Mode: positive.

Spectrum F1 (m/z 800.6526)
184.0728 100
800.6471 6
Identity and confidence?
Level 3: PC O-38:2 | C46H90NO7P | [M+H]+.
Assigned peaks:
- 184.0728: C5H15NO4P+
- 800.6471: C46H91NO7P+ precursor

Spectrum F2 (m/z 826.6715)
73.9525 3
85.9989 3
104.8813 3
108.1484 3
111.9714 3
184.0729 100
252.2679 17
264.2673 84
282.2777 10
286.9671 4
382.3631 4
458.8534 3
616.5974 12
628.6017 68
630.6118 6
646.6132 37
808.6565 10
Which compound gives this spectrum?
Level 3: PC O-40:3 | C48H92NO7P | [M+H]+.
Assigned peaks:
- 184.0729: C5H15NO4P+
- 252.2679: C17H34N+
- 264.2673: C18H34N+
- 282.2777: C18H36NO+
- 628.6017: C42H78NO2+
- 646.6132: C42H80NO3+
- 808.6565: C48H91NO6P+ (loss of H2O)

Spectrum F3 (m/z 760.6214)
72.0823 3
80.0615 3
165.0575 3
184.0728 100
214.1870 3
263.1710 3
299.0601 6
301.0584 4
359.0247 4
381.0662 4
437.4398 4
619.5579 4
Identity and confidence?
[M+H]+ of PC O-35:1, C43H86NO7P (rule-based lipid annotation).
Assigned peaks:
- 184.0728: C5H15NO4P+

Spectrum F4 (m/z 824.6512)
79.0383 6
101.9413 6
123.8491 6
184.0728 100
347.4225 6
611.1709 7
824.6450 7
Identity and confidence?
[M+H]+ of PC O-40:4, C48H90NO7P (rule-based lipid annotation).
Assigned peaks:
- 79.0383: C2H7O3+
- 184.0728: C5H15NO4P+
- 824.6450: C48H91NO7P+ precursor

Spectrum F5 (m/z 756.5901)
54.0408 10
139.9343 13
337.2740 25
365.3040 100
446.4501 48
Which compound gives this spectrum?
Composition C43H83NO7P+; not identified further.
Assigned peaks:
- 337.2740: C21H37O3+
- 365.3040: C23H41O3+

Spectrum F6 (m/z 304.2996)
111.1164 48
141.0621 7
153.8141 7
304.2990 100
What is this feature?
Composition C21H38N+; not identified further.
Assigned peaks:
- 111.1164: C8H15+
- 304.2990: C21H38N+ precursor

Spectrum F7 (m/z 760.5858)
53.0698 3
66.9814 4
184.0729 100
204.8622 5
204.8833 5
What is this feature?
[M+H]+ of PC 34:1, C42H82NO8P (rule-based lipid annotation).
Assigned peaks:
- 184.0729: C5H15NO4P+

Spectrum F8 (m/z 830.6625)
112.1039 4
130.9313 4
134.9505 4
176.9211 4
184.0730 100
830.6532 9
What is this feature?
Level 3: PC 39:1 | C47H92NO8P | [M+H]+.
Assigned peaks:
- 184.0730: C5H15NO4P+
- 830.6532: C47H93NO8P+ precursor

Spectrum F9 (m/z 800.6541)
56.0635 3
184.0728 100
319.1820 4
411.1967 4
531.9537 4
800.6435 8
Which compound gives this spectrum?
Level 3: PC O-38:2 | C46H90NO7P | [M+H]+.
Assigned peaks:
- 184.0728: C5H15NO4P+
- 800.6435: C46H91NO7P+ precursor

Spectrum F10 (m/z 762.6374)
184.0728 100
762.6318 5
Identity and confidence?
ether phosphatidylcholine; PC O-35:0; C43H88NO7P; [M+H]+.
Assigned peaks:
- 184.0728: C5H15NO4P+
- 762.6318: C43H89NO7P+ precursor

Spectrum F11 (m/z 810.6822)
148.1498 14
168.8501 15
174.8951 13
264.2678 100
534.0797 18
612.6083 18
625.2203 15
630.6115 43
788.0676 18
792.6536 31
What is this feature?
Head-group and chain ions give hexosylceramide: HexCer 18:1;O2/24:1, C48H91NO8, [M+H]+.
Assigned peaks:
- 264.2678: C18H34N+
- 612.6083: C42H78NO+

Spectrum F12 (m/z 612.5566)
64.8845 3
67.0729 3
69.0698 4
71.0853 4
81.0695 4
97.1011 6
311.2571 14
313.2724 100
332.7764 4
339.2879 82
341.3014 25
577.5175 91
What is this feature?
[M+NH4]+ of DG 16:0_18:1, C37H70O5 (rule-based lipid annotation).
Assigned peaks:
- 71.0853: C5H11+
- 97.1011: C7H13+
- 311.2571: C19H35O3+
- 313.2724: C19H37O3+
- 339.2879: C21H39O3+
- 577.5175: C37H69O4+ (loss of H2O + NH3)

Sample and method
Species: Homo sapiens
Acquired on: Thermo Q Exactive Orbitrap
Material: prostate cancer cells
Extract: butanol-methanol 1:1
Strain: CWR22res
Genotype: THEM6 overexpression
Sample metadata: condition: CWR22res_T6_OE; chromatography: Reversed phase; Acquity CSH C18 (100 x 2.1mm, 1.7um)
Data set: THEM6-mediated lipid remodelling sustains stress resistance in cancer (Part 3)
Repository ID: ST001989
